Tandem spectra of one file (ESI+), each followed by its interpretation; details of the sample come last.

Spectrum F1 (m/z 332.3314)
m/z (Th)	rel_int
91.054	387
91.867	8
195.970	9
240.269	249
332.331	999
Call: [M]+ of C23H42N: Benzyl-dimethyl-tetradecylammonium, CCCCCCCCCCCCCC[N+](C)(C)Cc1ccccc1, or an isomer much like it. Likely class: Benzene and substituted derivatives. Retention time: 432 s.
Assigned peaks: 91.054 = C7H7+; 240.269 = C16H34N+ loss of C7H8; 332.331 = C23H42N+ precursor
Possible structures for C23H42N [M]+ (probability): Benzyl-dimethyl-tetradecylammonium, CCCCCCCCCCCCCC[N+](C)(C)Cc1ccccc1 99%; other 1%

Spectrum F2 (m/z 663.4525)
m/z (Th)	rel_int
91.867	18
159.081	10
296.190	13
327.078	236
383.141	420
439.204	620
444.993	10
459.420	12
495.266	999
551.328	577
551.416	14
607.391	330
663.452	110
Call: Tris(2,4-di-tert-butylphenyl)phosphate, C42H63O4P, [M+H]+, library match (level 2). SMILES O=P(Oc1ccc(C(C)(C)C)cc1C(C)(C)C)(Oc1ccc(C(C)(C)C)cc1C(C)(C)C)Oc1ccc(C(C)(C)C)cc1C(C)(C)C. Class: Organic acids and derivatives / Organic phosphoric acids and derivatives. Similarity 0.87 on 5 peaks. Retention time: 434 s.
Assigned peaks: 383.141 = C22H24O4P+; 439.204 = C26H32O4P+; 495.266 = C30H40O4P+; 551.328 = C34H48O4P+; 607.391 = C38H56O4P+ loss of C4H8; 663.452 = C42H64O4P+ precursor

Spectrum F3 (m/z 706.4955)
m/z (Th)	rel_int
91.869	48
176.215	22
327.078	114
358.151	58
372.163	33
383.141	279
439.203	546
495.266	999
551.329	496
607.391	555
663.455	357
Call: No confident match or formula. Retention time: 435 s.

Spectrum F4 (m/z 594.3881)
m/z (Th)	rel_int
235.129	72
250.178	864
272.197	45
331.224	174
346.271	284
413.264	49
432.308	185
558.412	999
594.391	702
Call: Unassigned. Retention time: 436 s.

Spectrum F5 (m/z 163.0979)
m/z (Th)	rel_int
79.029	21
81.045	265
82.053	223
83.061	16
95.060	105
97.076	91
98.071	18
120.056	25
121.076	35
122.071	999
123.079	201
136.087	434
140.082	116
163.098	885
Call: The ion is C8H11N4+. Retention time: 437 s.
Assigned peaks: 81.045 = C4H5N2+ loss of C4H6N2; 95.060 = C5H7N2+ loss of C3H4N2; 97.076 = C5H9N2+ loss of C3H2N2; 122.071 = C6H8N3+ loss of C2H3N; 136.087 = C7H10N3+ loss of HCN; 163.098 = C8H11N4+ precursor

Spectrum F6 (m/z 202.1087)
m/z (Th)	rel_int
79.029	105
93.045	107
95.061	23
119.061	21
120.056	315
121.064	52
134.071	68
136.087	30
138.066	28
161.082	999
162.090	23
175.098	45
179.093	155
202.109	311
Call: The ion is C10H12N5+. Retention time: 438 s.
Assigned peaks: 79.029 = C4H3N2+; 93.045 = C5H5N2+; 120.056 = C6H6N3+ loss of C4H6N2; 134.071 = C7H8N3+ loss of C3H4N2; 161.082 = C8H9N4+ loss of C2H3N; 175.098 = C9H11N4+ loss of HCN; 202.109 = C10H12N5+ precursor

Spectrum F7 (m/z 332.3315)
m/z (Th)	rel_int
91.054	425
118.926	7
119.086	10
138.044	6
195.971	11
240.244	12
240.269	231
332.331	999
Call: [M]+ of C23H42N: Benzyl-dimethyl-tetradecylammonium, CCCCCCCCCCCCCC[N+](C)(C)Cc1ccccc1, or an isomer much like it. Likely class: Benzene and substituted derivatives. Retention time: 438 s.
Assigned peaks: 91.054 = C7H7+; 240.269 = C16H34N+ loss of C7H8; 332.331 = C23H42N+ precursor
Possible structures for C23H42N [M]+ (probability): Benzyl-dimethyl-tetradecylammonium, CCCCCCCCCCCCCC[N+](C)(C)Cc1ccccc1 99%; other 1%

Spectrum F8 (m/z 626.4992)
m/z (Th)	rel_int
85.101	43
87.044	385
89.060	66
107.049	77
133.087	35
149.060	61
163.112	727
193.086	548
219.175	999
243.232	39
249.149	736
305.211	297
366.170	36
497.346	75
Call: The ion is C36H68NO7+. Likely class: Fatty Acyls. Retention time: 441 s.
Assigned peaks: 85.101 = C6H13+; 87.044 = C4H7O2+; 107.049 = C7H7O+; 149.060 = C9H9O2+; 163.112 = C11H15O+; 193.086 = C11H13O3+; 219.175 = C15H23O+; 249.149 = C15H21O3+; 305.211 = C19H29O3+; 497.346 = C28H49O7+

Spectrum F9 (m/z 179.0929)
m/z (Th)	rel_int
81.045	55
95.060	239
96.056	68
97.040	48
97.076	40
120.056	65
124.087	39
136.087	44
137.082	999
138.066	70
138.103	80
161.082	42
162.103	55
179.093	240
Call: The ion is C8H11N4O+. Retention time: 442 s.
Assigned peaks: 81.045 = C4H5N2+ loss of C4H6N2O; 95.060 = C5H7N2+ loss of C3H4N2O; 96.056 = C4H6N3+ loss of C4H5NO; 97.040 = C4H5N2O+ loss of C4H6N2; 97.076 = C5H9N2+ loss of C3H2N2O; 120.056 = C6H6N3+ loss of C2H5NO; 136.087 = C7H10N3+ loss of HNCO; 137.082 = C6H9N4+ loss of C2H2O; 138.066 = C6H8N3O+ loss of C2H3N; 161.082 = C8H9N4+ loss of H2O; 179.093 = C8H11N4O+ precursor

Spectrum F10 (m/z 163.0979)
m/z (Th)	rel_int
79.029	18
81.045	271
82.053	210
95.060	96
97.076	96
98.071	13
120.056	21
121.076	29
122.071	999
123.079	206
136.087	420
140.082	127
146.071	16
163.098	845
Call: The ion is C8H11N4+. Retention time: 443 s.
Assigned peaks: 81.045 = C4H5N2+ loss of C4H6N2; 95.060 = C5H7N2+ loss of C3H4N2; 97.076 = C5H9N2+ loss of C3H2N2; 122.071 = C6H8N3+ loss of C2H3N; 136.087 = C7H10N3+ loss of HCN; 163.098 = C8H11N4+ precursor

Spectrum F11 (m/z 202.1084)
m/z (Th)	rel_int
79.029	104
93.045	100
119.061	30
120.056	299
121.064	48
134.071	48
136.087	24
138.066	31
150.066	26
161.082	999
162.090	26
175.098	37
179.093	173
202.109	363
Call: The ion is C10H12N5+. Retention time: 443 s.
Assigned peaks: 79.029 = C4H3N2+; 93.045 = C5H5N2+; 120.056 = C6H6N3+ loss of C4H6N2; 134.071 = C7H8N3+ loss of C3H4N2; 161.082 = C8H9N4+ loss of C2H3N; 202.109 = C10H12N5+ precursor

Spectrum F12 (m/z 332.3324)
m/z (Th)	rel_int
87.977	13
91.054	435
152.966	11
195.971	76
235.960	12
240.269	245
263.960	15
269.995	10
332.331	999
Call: [M]+ of C23H42N: Benzyl-dimethyl-tetradecylammonium, CCCCCCCCCCCCCC[N+](C)(C)Cc1ccccc1, or an isomer much like it. Likely class: Benzene and substituted derivatives. Retention time: 449 s.
Assigned peaks: 91.054 = C7H7+; 240.269 = C16H34N+ loss of C7H8; 332.331 = C23H42N+ precursor
Possible structures for C23H42N [M]+ (probability): Benzyl-dimethyl-tetradecylammonium, CCCCCCCCCCCCCC[N+](C)(C)Cc1ccccc1 99%; other 1%

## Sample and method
Source given for the study: environmental samples
Acquired on: Q Exactive
This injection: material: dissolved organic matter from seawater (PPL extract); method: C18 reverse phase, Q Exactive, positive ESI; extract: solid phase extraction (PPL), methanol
Data set: Lab ETNP 2017 and 2018
Repository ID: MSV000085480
